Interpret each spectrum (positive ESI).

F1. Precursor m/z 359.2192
large | 359.2202 [C20H32NaO4+ (precursor)]	341.2070 [C20H30NaO3+ (loss of H2O)]
medium | 85.0279 [C4H5O2+]	213.1617
small | 119.0846 [C9H11+]	55.0547 [C4H7+]	300.2269	282.7969	91.0538 [C7H7+]	51.9413
Result: Composition C20H32NaO4+; not identified further. Retention 32.2 min.

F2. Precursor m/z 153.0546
large | 135.0437 [C8H7O2+ (loss of H2O)]	43.0181	65.0385 [C5H5+ (loss of C3H4O3)]	93.0329 [C6H5O+ (loss of C2H4O2)]
medium | 153.0535 [C8H9O3+ (precursor)]	107.0487 [C7H7O+ (loss of CH2O2)]	77.0381 [C6H5+ (loss of C2H4O3)]
small | 79.0542 [C6H7+ (loss of C2H2O3)]
Result: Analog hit: Vanylglycol | COc1cc(C(O)CO)ccc1O | [M+H-H2O]+ | delta -14.0157 | -CH2. That gives C8H9O3+. The formula is firmer than the structure. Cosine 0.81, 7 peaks. Retention 31.4 min.

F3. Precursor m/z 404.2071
large | 105.0663 [C3H9N2O2+]	121.0611
medium | 129.0509	69.0307	111.0406	147.0612
small | 93.0658 [C2H9N2O2+]	57.0302	85.0251
Result: Prazobind, C23H27N5O3, [M+H-H2O]+, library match (level 2). SMILES COc1cc2nc(N3CCN(C(=O)C4=CC5C=CC4CC5)CC3)nc(N)c2cc1OC. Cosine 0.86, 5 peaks. Retention 27.7 min.

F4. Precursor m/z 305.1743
large | 259.1693 [C17H23O2+ (loss of CH2O2)]	149.0952 [C10H13O+]	180.1015
medium | 69.0696 [C5H9+]	164.8735	107.0860 [C8H11+]	55.0543 [C4H7+]	185.0951 [C13H13O+]	57.0324 [C3H5O+]	95.0852 [C7H11+]
Result: Composition C18H25O4+; not identified further. Retention 29.0 min.

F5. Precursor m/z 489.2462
large | 489.2445 [C25H38NaO8+ (precursor)]	199.0209 [C6H8NaO6+]	313.2132 [C19H30NaO2+]
medium | 217.0305 [C6H10NaO7+]	162.9991 [C6H4NaO4+]	314.2179	355.2248
small | 181.0100 [C6H6NaO5+]	309.2547	200.0276
Result: Androsterone glucuronide, CC12CCC3C(CCC4CC(OC5OC(C(=O)O)C(O)C(O)C5O)CCC43C)C1CCC2=O or a close isomer (C25H38O8, [M+Na]+). Likely class: Steroids and steroid derivatives. Retention 30.4 min.
Structure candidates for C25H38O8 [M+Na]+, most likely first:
Androsterone glucuronide, CC12CCC3C(CCC4CC(OC5OC(C(=O)O)C(O)C(O)C5O)CCC43C)C1CCC2=O, p=0.44
5alpha-dihydrotestosterone 17-O-(beta-glucuronate), CC12CCC(=O)CC1CCC1C2CCC2(C)C(OC3OC(C(=O)O)C(O)C(O)C3O)CCC12, p=0.05
not listed, p=0.51

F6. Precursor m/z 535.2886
large | 359.2547 [C21H36NaO3+]	535.2864 [C27H44NaO9+ (precursor)]
medium | 360.2576
small | 199.0214
Result: Ion C27H44NaO9+, likely [M+Na]+ of C27H44O9; structure open. Likely class: Steroids and steroid derivatives. Retention 32.1 min.
Structure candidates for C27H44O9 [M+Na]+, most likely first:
Pregnanetriol 3a-O-b-glucuronide, CC(O)C1(O)CCC2C3CCC4CC(OC5OC(C(=O)O)C(O)C(O)C5O)CCC4(C)C3CCC21C, p=0.09
CC(O)C1CCC2C3CC(O)C4CC(OC5OC(C(=O)O)C(O)C(O)C5O)CCC4(C)C3CCC12C, p=0.04
not listed, p=0.87

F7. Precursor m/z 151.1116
large | 122.0727 [C8H10O+•]	109.0651 [C7H9O+ (loss of C3H6)]	151.1099 [C10H15O+ (precursor)]	79.0543 [C6H7+ (loss of C4H8O)]	67.0542 [C5H7+ (loss of C5H8O)]	121.0638 [C8H9O+ (loss of C2H6)]
medium | 81.0697 [C6H9+ (loss of C4H6O)]	123.0792 [C8H11O+ (loss of C2H4)]	57.0330 [C3H5O+ (loss of C7H10)]	43.0180 [C2H3O+]
Result: Composition C10H15O+; not identified further. Retention 30.7 min.

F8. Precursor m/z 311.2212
large | 293.2097 [C18H29O3+ (loss of H2O)]	81.0695 [C6H9+]	275.1982	95.0856 [C7H11+]	109.1010 [C8H13+]	93.0694 [C7H9+]	121.1007 [C9H13+]	67.0540 [C5H7+]	83.0858 [C6H11+]
medium | 133.1004 [C10H13+]
Result: Composition C18H31O4+; not identified further. Likely class: Fatty Acyls. Retention 28.2 min.

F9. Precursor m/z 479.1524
large | 479.1513 [C21H28NaO11+ (precursor)]
medium | 399.1407 [C20H24NaO7+ (loss of CH4O4)]	461.1390 [C21H26NaO10+ (loss of H2O)]	303.1189 [C15H20NaO5+]
small | 369.1290 [C19H22NaO6+]	419.1741	345.1266	443.1299	119.0087	339.1158
Result: Composition C21H28NaO11+; not identified further. Retention 26.0 min.

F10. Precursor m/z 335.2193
large | 191.1424 [C13H19O+]	335.2197 [C20H31O4+ (precursor)]	55.0540 [C4H7+]	109.1003 [C8H13+]
medium | 43.0177 [C2H3O+]	95.0854 [C7H11+]	69.0701 [C5H9+]	163.1111 [C11H15O+]	85.0648 [C5H9O+]	137.0937
Result: Composition C20H31O4+; not identified further. Retention 28.7 min.

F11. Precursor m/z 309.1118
large | 163.0384 [C9H7O3+]	251.0697 [C16H11O3+ (loss of C3H6O)]
medium | 147.0797 [C10H11O+]	43.0181 [C2H3O+]
small | 173.0227	121.0297
Result: Ion C19H17O4+, likely [M+H]+ of C19H16O4; structure open. Likely class: Coumarins and derivatives. Retention 27.9 min.

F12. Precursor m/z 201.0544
large | 115.0540 [C9H7+ (loss of C3H2O3)]	143.0488 [C10H7O+ (loss of C2H2O2)]	201.0540 [C12H9O3+ (precursor)]
medium | 171.0429 [C11H7O2+ (loss of CH2O)]	159.0426
small | 173.0583	117.0699	103.0529
Result: Composition C12H9O3+; not identified further. Likely class: Benzodioxoles. Retention 29.9 min.

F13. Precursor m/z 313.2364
large | 43.0546	85.1013 [C6H13+]	113.0956 [C7H13O+]	95.0848 [C7H11+]	57.0699 [C4H9+]	277.2148 [C18H29O2+ (loss of 2 H2O)]	121.1008 [C9H13+]	81.0699 [C6H9+]	139.1113 [C9H15O+]
medium | 141.1268
Result: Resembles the [M+H-H2O]+ spectrum of FA 18:1;O2 (m/z 297.2424); the precursor differs by +O. Ion formula C18H33O4+. The formula is firmer than the structure. Retention 31.7 min.

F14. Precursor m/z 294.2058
large | 221.1161 [C13H17O3+ (loss of C4H11N)]	203.1052	161.0955 [C11H13O+]	57.0702 [C4H9+]	165.0544 [C9H9O3+]
medium | 276.1003	179.1056 [C11H15O2+]	133.1005 [C10H13+]	107.0869	79.0535 [C6H7+]
Result: Composition C17H28NO3+; not identified further. Retention 32.3 min.

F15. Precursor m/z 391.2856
large | 355.2613 [C24H35O2+ (loss of 2 H2O)]	327.2673 [C23H35O+ (loss of CH2O2 + H2O)]	309.2570 [C23H33+ (loss of CH6O4)]	337.2504 [C24H33O+ (loss of 3 H2O)]	373.2712 [C24H37O3+ (loss of H2O)]
medium | 215.1781 [C16H23+]	161.1321 [C12H17+]	319.2381	245.1525 [C16H21O2+]	147.1153
Result: C24H38O4, [M+H]+: 12-Ketolithocholic acid or an isomer (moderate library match). CC(CCC(=O)O)C1CCC2C3CCC4CC(O)CCC4(C)C3CC(=O)C12C. (Lipids and lipid-like molecules > Steroids and steroid derivatives). Retention 32.7 min.

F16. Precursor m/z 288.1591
large | 288.1581 [C17H22NO3+ (precursor)]	135.0430 [C8H7O2+ methylenedioxybenzyl or methoxybenzoyl]
medium | 86.0960 [C5H12N+]	138.0897	112.0749 [C6H10NO+]	152.1059 [C9H14NO+]	203.0679	117.0691 [C9H9+]
small | 161.0605	175.0736
Result: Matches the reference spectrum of Piperanine. Formula C17H21NO3, ion [M+H]+, structure O=C(C=CCCc1ccc2c(c1)OCO2)N1CCCCC1. (Organoheterocyclic compounds > Benzodioxoles). Retention 29.3 min.

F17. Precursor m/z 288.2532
large | 135.1166 [C10H15+]	95.0854 [C7H11+]	109.1011 [C8H13+]	43.0183 [C2H3O+]	59.0493 [C3H7O+]	97.0647 [C6H9O+]
medium | 107.0853 [C8H11+]	83.0851 [C6H11+]	93.0699 [C7H9+]	153.1264 [C10H17O+]
Result: Ion C16H34NO3+, likely [M+NH4]+ of C16H30O3; structure open. Retention 32.5 min.
Structure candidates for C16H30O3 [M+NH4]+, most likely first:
7-(2-hydroxyethoxy)-2,4,7,9-tetramethyldec-5-yn-4-ol, CC(C)CC(C)(O)C#CC(C)(CC(C)C)OCCO, p=0.18
not listed, p=0.82

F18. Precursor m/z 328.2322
large | 95.0853 [C7H11+]	69.0697 [C5H9+]	81.0699 [C6H9+]	93.0699 [C7H9+]	67.0548 [C5H7+]	311.2014	83.0859 [C6H11+]	79.0545 [C6H7+]	121.1008 [C9H13+]	107.0861 [C8H11+]
Result: Composition C18H34NO2S+; not identified further. Retention 32.4 min.

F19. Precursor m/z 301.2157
large | 93.0690 [C7H9+]	301.2148 [C20H29O2+ (precursor)]	107.0844 [C8H11+]	185.0966 [C13H13O+]	157.0992	131.0862 [C10H11+]	255.1113	41.0387 [C3H5+]	145.1003 [C11H13+]	81.0715
Result: Composition C20H29O2+; not identified further. Retention 33.6 min.

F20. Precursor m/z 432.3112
large | 414.2990 [C26H40NO3+ (loss of H2O)]	339.2665 [C24H35O+ (loss of C2H7NO3)]
medium | 321.2576 [C24H33+]	76.0390 [C2H6NO2+]	415.3030	215.1776	158.0795	119.0855 [C9H11+]	149.1308	161.1315 [C12H17+]
Result: Composition C26H42NO4+; not identified further. Likely class: Steroids and steroid derivatives. Retention 31.5 min.

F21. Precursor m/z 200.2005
large | 200.2005 [C12H26NO+ (precursor)]	130.1588 [C8H20N+ (loss of C4H6O)]	88.0758 [C4H10NO+]	144.1373 [C8H18NO+ (loss of C4H8)]
medium | 71.0491 [C4H7O+]	43.0548 [C3H7+]	57.0702 [C4H9+]	74.0962 [C4H12N+]	70.0646 [C4H8N+]	41.0391 [C3H5+]
Result: Ion C12H26NO+, likely [M+H]+ of C12H25NO; structure open. Retention 32.3 min.
Structure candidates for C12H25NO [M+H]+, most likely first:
N,N-dibutylbutanamide, CCCCN(CCCC)C(=O)CCC, p=0.47
not listed, p=0.53

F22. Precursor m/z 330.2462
large | 193.1937 [C14H25+]	95.0850 [C7H11+]	81.0698 [C6H9+]	109.1009 [C8H13+]	69.0700 [C5H9+]	97.1009 [C7H13+]	217.1932	123.1165 [C9H15+]	83.0852 [C6H11+]	61.0107 [C2H5S+]
Result: C18H36NO2S+ fits the precursor and fragments; [M+H]+ of C18H35NO2S. Structure not assigned. Retention 34.1 min.

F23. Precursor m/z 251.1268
large | 209.1169 [C12H17O3+ (loss of C2H2O)]
medium | 153.0542 [C8H9O3+ (loss of C6H10O)]	139.0387 [C7H7O3+]	57.0703 [C4H9+]
small | 135.0436 [C8H7O2+]
Result: Composition C14H19O4+; not identified further. Retention 31.3 min.
Structure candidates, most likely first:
CCCCCc1oc(CCC(=O)O)c(C(=O)O)c1C as [M+H-H2O]+, p=0.12
(7-methoxy-2,2-dimethyl-3,4-dihydrochromen-6-yl) acetate, COc1cc2c(cc1OC(C)=O)CCC(C)(C)O2 as [M+H]+, p=0.10
not listed, p=0.78

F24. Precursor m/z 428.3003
large | 428.2993 [C23H42NO6+ (precursor)]
medium | 249.1835 [C16H25O2+]	60.0806 [C3H10N+]	85.0282 [C4H5O2+]	351.2118	121.1005 [C9H13+]	100.1122 [C6H14N+]	333.2039 [C20H29O4+ (loss of C3H13NO2)]
small | 135.1149	213.1614
Result: [M+H]+ of CAR 16:2;O2, C23H41NO6 (rule-based lipid annotation). Retention 28.4 min.

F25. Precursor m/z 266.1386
large | 121.0286 [C7H5O2+]	149.0589 [C9H9O2+]	80.0494 [C5H6N+]
medium | 59.0491 [C3H7O+]	81.0701 [C6H9+]	174.0919 [C11H12NO+ (loss of C3H8O3)]	69.0702 [C5H9+]	43.0543 [C3H7+]	97.9722	112.0735
Result: Composition C14H20NO4+; not identified further. Retention 28.1 min.

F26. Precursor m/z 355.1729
large | 199.0205 [C6H8NaO6+]	162.9994	217.0311 [C6H10NaO7+]
medium | 83.0856 [C6H11+]	355.1709 [C16H28NaO7+ (precursor)]	181.0103 [C6H6NaO5+]	57.0702 [C4H9+]	96.9894 [C2H2NaO3+]	157.0105 [C4H6NaO5+]	69.0706 [C5H9+]
Result: Ion C16H28NaO7+, likely [M+Na]+ of C16H28O7; structure open. Likely class: Organooxygen compounds. Retention 27.5 min.
Structure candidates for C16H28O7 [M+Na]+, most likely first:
CC1CCC(C(C)C)C(OC2OC(C(=O)O)C(O)C(O)C2O)C1, p=0.42
not listed, p=0.58

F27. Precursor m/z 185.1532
large | 55.0549 [C4H7+]	69.0695 [C5H9+]	83.0853 [C6H11+]
medium | 93.0697 [C7H9+ (loss of C4H12O2)]	81.0704 [C6H9+]	107.0847 [C8H11+ (loss of C3H10O2)]	149.1333	153.0699	109.1004 [C8H13+ (loss of C3H8O2)]	43.0549 [C3H7+]
Result: Composition C11H21O2+; not identified further. Retention 26.9 min.
Structure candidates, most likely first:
delta-Undecalactone, CCCCCCC1CCCC(=O)O1 as [M+H]+, p=0.10
CCCCCCC1(C)CCC(=O)O1 as [M+H]+, p=0.07
3S-hydroxy-undecanoic acid, CCCCCCCCC(O)CC(=O)O as [M+H-H2O]+, p=0.04
11-hydroxyundecanoic acid, O=C(O)CCCCCCCCCCO as [M+H-H2O]+, p=0.04
not listed, p=0.75

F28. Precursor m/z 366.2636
large | 85.0284 [C4H5O2+]	366.2621 [C21H36NO4+ (precursor)]
medium | 60.0812 [C3H10N+]	81.0696 [C6H9+]	95.0854 [C7H11+]	121.1007 [C9H13+]	109.1006 [C8H13+]	157.0493 [C7H9O4+]	187.1465	163.1478 [C12H19+]
Result: Lipid: CAR 14:3 (C21H35NO4, [M+H]+). Retention 28.3 min.

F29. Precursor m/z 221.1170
large | 55.0546 [C4H7+]	57.0698 [C4H9+]	179.1051	161.0946	165.0545 [C9H9O3+ (loss of C4H8)]	43.0548 [C3H7+]
medium | 135.0435 [C8H7O2+ (loss of C5H10O)]	137.0591 [C8H9O2+ (loss of C5H8O)]	133.1008 [C10H13+ (loss of C3H4O3)]	71.0480
Result: Composition C13H17O3+; not identified further. Retention 32.3 min.

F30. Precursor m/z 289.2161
large | 97.0643 [C6H9O+]	109.0648 [C7H9O+]	289.2146 [C19H29O2+ (precursor)]
medium | 271.2037 [C19H27O+ (loss of H2O)]	253.1947 [C19H25+ (loss of 2 H2O)]	123.0792 [C8H11O+]	83.0488 [C5H7O+]
small | 147.1158 [C11H15+]	213.1635 [C16H21+ (loss of C3H8O2)]	107.0852 [C8H11+]
Result: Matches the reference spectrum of Testosterone. Formula C19H28O2, ion [M+H]+, structure CC12CCC(=O)C=C1CCC1C2CCC2(C)C(O)CCC12. Class: Lipids and lipid-like molecules / Steroids and steroid derivatives. Retention 28.9 min.

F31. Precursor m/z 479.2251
large | 303.1923 [C17H28NaO3+]
medium | 217.0307 [C6H10NaO7+]	479.2230 [C23H36NaO9+ (precursor)]	304.1937	285.1820 [C17H26NaO2+]
Result: Ion C23H36NaO9+, likely [M+Na]+ of C23H36O9; structure open. Retention 30.5 min.

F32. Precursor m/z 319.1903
large | 165.0905 [C10H13O2+]	203.1060 [C13H15O2+]
medium | 283.1694 [C19H23O2+ (loss of 2 H2O)]	149.0956 [C10H13O+]	189.0905 [C12H13O2+]	301.1787 [C19H25O3+ (loss of H2O)]	177.0906 [C11H13O2+]	97.1009 [C7H13+]	191.1058 [C12H15O2+]	119.0853 [C9H11+]
Result: Ion C19H27O4+, likely [M+H]+ of C19H26O4; structure open. Retention 30.2 min.
Structure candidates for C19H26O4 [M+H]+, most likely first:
Cc1c(C)c2c(c(C)c1O)C=CC(C)(CCCC(C)C(=O)O)O2 (in silico), p=0.12
not listed, p=0.88

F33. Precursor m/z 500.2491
large | 289.1787 [C18H25O3+]	151.0745 [C9H11O2+]	191.1058 [C12H15O2+]
medium | 163.0739	307.1882 [C18H27O4+]	141.0195	291.0863	175.0747 [C11H11O2+]
small | 151.1086	127.1118 [C8H15O+]
Result: Ion C24H38NO10+, likely [M+NH4]+ of C24H34O10; structure open. Retention 26.9 min.

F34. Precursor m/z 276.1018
large | 103.0544 [C8H7+]
medium | 234.0903 [C16H12NO+ (loss of C2H2O)]	276.1006 [C18H14NO2+ (precursor)]	206.0954 [C15H12N+ (loss of C3H2O2)]	117.0697 [C9H9+]
Result: Composition C18H14NO2+; not identified further. Likely class: Azoles. Retention 30.2 min.

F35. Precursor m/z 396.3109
large | 85.0283 [C4H5O2+]	396.3092 [C23H42NO4+ (precursor)]
medium | 60.0808 [C3H10N+]	95.0860 [C7H11+]	81.0702 [C6H9+]	83.0855 [C6H11+]	217.1918
small | 109.0999	69.0705
Result: Composition C23H42NO4+; not identified further. Likely class: Fatty Acyls. Retention 33.5 min.

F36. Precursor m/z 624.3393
large | 448.3040 [C26H42NO5+]
medium | 430.2937 [C26H40NO4+]	449.3091	355.2599	309.2558 [C23H33+]	373.2748
small | 337.2513 [C24H33O+]	431.2977
Result: Ion C32H50NO11+, likely [M+H]+ of C32H49NO11; structure open. Likely class: Steroids and steroid derivatives. Retention 29.3 min.
Structure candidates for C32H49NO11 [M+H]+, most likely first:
CC(CCC(=O)NCC(=O)O)C1CCC2C3CCC4CC(OC(=O)C(O)C(O)C(O)C(O)C=O)CCC4(C)C3CC(=O)C12C (in silico), p=0.12
CC(CCC(=O)NCC(=O)O)C1CCC2C3CCC4CC(OC5OC(C(=O)O)C(O)C(O)C5O)CCC4(C)C3CC(=O)C12C (in silico), p=0.03
not listed, p=0.85

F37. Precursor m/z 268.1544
large | 173.0948 [C12H13O+ (loss of C2H9NO3)]	233.1163 [C14H17O3+ (loss of H2O + NH3)]	145.1002 [C11H13+]	177.0896	205.1210 [C13H17O2+ (loss of CH5NO2)]	191.1055 [C12H15O2+ (loss of C2H7NO2)]
small | 121.0633	117.0686	91.0541 [C7H7+]	130.0770
Result: Ion C14H22NO4+, likely [M+NH4]+ of C14H18O4; structure open. Retention 25.3 min.
Structure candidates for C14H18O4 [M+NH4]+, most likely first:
COC(=O)C(C)c1ccc(CC(C)C(=O)O)cc1 (in silico), p=0.17
not listed, p=0.83

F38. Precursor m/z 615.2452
large | 615.2437 [C33H35N4O8+ (precursor)]	597.2327 [C33H33N4O7+ (loss of H2O)]	301.1165 [C16H17N2O4+]	598.2410 [C33H34N4O7+•]
medium | 329.1128 [C17H17N2O5+]	524.2050 [C32H30NO6+ (loss of CH5N3O2)]	241.0965 [C14H13N2O2+]	283.1064 [C16H15N2O3+]	555.2202 [C31H31N4O6+ (loss of C2H4O2)]	327.1328 [C18H19N2O4+]
Result: Ion C33H35N4O8+, likely [M+H]+ of C33H34N4O8; structure open. Retention 33.5 min.

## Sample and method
Source: Homo sapiens
Instrument: 6545 Q-TOF LC/MS
Data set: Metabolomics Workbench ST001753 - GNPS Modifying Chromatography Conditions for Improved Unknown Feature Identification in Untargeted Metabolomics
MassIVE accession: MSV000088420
